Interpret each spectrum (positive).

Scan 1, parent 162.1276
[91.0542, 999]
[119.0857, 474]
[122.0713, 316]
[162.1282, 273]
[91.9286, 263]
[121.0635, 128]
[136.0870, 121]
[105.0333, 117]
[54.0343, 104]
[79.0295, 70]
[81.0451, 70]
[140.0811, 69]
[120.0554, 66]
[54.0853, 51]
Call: Ion formula C11H16N+; adduct and structure open. RT 606 s.
Assigned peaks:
  54.0343 = C3H4N+
  91.0542 = C7H7+ (loss of C4H9N)
  119.0857 = C9H11+ (loss of C2H5N)
  162.1282 = precursor
Candidates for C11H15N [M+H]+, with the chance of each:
  N-ethenyl-1-phenylpropan-2-amine, C=CNC(C)Cc1ccccc1 (0.21)
  CC(Cc1ccccc1)N1CC1 (in silico) (0.09)
  not listed (0.70)

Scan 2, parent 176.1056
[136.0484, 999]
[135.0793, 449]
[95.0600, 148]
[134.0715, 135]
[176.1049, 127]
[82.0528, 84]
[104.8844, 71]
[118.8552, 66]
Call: Unknown. RT 701 s.

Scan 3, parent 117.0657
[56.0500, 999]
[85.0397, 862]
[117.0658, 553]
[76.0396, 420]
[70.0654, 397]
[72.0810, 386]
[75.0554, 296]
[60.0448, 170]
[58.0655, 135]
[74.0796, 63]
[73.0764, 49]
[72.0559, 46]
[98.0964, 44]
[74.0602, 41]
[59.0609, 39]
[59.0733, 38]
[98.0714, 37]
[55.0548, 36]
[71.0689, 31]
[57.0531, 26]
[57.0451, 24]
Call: Ion formula C4H9N2O2+; adduct and structure open. RT 703 s.
Assigned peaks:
  56.0500 = C3H6N+ (loss of CH3NO2)
  58.0655 = C3H8N+ (loss of CHNO2)
  60.0448 = C2H6NO+ (loss of C2H3NO)
  73.0764 = C3H9N2+ (loss of CO2)
  74.0602 = C3H8NO+ (loss of HNCO)
  75.0554 = C2H7N2O+ (loss of C2H2O)
  76.0396 = C2H6NO2+ (loss of C2H3N)
  85.0397 = C3H5N2O+ (loss of CH4O)
  117.0658 = precursor

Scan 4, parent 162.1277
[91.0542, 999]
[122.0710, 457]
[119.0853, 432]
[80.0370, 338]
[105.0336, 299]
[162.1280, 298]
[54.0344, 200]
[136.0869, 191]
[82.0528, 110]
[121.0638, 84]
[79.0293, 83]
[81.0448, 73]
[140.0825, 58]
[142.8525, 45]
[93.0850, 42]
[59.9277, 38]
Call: Ion formula C11H16N+; adduct and structure open. RT 643 s.
Assigned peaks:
  54.0344 = C3H4N+
  91.0542 = C7H7+ (loss of C4H9N)
  119.0853 = C9H11+ (loss of C2H5N)
  162.1280 = precursor
Candidates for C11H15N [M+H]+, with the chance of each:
  N-ethenyl-1-phenylpropan-2-amine, C=CNC(C)Cc1ccccc1 (0.21)
  CC(Cc1ccccc1)N1CC1 (in silico) (0.09)
  not listed (0.70)

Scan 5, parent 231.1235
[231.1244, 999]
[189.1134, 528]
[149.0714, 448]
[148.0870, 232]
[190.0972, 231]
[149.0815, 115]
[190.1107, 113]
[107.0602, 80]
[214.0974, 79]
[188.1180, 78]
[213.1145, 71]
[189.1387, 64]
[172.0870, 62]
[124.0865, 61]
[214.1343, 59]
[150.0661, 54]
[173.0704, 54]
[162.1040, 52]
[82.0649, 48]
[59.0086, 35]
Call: Ion formula C12H15N4O+; adduct and structure open. RT 704 s.
Assigned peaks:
  82.0649 = C5H8N+
  107.0602 = C6H7N2+
  124.0865 = C6H10N3+
  148.0870 = C8H10N3+ (loss of C4H5NO)
  149.0714 = C8H9N2O+ (loss of C4H6N2)
  149.0815 = C7H9N4+ (loss of C5H6O)
  150.0661 = C7H8N3O+ (loss of C5H7N)
  172.0870 = C10H10N3+ (loss of C2H5NO)
  173.0704 = C10H9N2O+ (loss of C2H6N2)
  188.1180 = C11H14N3+ (loss of HNCO)
  189.1134 = C10H13N4+ (loss of C2H2O)
  190.0972 = C10H12N3O+ (loss of C2H3N)
  190.1107 = C11H14N2O+•
  214.0974 = C12H12N3O+ (loss of NH3)
  231.1244 = precursor

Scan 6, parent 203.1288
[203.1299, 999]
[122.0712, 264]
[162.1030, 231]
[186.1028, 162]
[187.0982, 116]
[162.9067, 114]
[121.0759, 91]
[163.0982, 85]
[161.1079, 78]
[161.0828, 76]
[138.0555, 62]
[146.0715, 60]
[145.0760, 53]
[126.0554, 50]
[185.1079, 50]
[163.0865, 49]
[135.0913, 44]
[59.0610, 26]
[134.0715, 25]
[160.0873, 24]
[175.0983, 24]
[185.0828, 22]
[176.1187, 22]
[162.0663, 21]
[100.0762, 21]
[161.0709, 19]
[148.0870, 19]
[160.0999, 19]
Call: Ion formula C11H15N4+; adduct and structure open. RT 705 s.
Assigned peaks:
  59.0610 = C2H7N2+
  121.0759 = C7H9N2+ (loss of C4H6N2)
  122.0712 = C6H8N3+ (loss of C5H7N)
  134.0715 = C7H8N3+ (loss of C4H7N)
  135.0913 = C8H11N2+ (loss of C3H4N2)
  145.0760 = C9H9N2+ (loss of C2H6N2)
  146.0715 = C8H8N3+ (loss of C3H7N)
  148.0870 = C8H10N3+ (loss of C3H5N)
  160.0873 = C9H10N3+ (loss of C2H5N)
  161.0828 = C8H9N4+ (loss of C3H6)
  161.1079 = C10H13N2+ (loss of CH2N2)
  162.1030 = C9H12N3+ (loss of C2H3N)
  163.0982 = C8H11N4+ (loss of C3H4)
  175.0983 = C9H11N4+ (loss of C2H4)
  176.1187 = C10H14N3+ (loss of HCN)
  186.1028 = C11H12N3+ (loss of NH3)
  187.0982 = C10H11N4+ (loss of CH4)
  203.1299 = precursor

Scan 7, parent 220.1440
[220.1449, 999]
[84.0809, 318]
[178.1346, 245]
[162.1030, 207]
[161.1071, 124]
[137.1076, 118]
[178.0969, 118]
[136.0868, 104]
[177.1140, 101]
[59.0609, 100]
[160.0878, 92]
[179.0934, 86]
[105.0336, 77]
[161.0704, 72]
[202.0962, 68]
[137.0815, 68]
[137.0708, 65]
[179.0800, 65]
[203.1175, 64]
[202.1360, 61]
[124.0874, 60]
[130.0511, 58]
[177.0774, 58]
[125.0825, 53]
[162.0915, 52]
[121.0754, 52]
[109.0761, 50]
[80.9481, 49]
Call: C12H18N3O+; most likely C12H17N3O as [M+H]+. No structure assigned. RT 704 s.
Assigned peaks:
  59.0609 = C2H7N2+
  84.0809 = C5H10N+
  105.0336 = C7H5O+
  109.0761 = C6H9N2+
  121.0754 = C7H9N2+ (loss of C5H9NO)
  124.0874 = C6H10N3+ (loss of C6H8O)
  136.0868 = C7H10N3+ (loss of C5H8O)
  137.0708 = C7H9N2O+ (loss of C5H9N)
  137.1076 = C8H13N2+ (loss of C4H5NO)
  161.0704 = C9H9N2O+ (loss of C3H9N)
  161.1071 = C10H13N2+ (loss of C2H5NO)
  162.0915 = C10H12NO+ (loss of C2H6N2)
  162.1030 = C9H12N3+ (loss of C3H6O)
  178.0969 = C9H12N3O+ (loss of C3H6)
  178.1346 = C10H16N3+ (loss of C2H2O)
  203.1175 = C12H15N2O+ (loss of NH3)
  220.1449 = precursor

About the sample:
Organism: Homo sapiens
Instrument: Q Exactive
Preparation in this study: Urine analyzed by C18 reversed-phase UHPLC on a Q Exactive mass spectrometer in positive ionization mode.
Material: urine
Clinical group: type 1 diabetes
Method: C18 RP-UHPLC positive mode, Q Exactive
Title: SEED Grants - - Urine
Keywords: GNPS, Urine, SEED Grants, Metabolomics
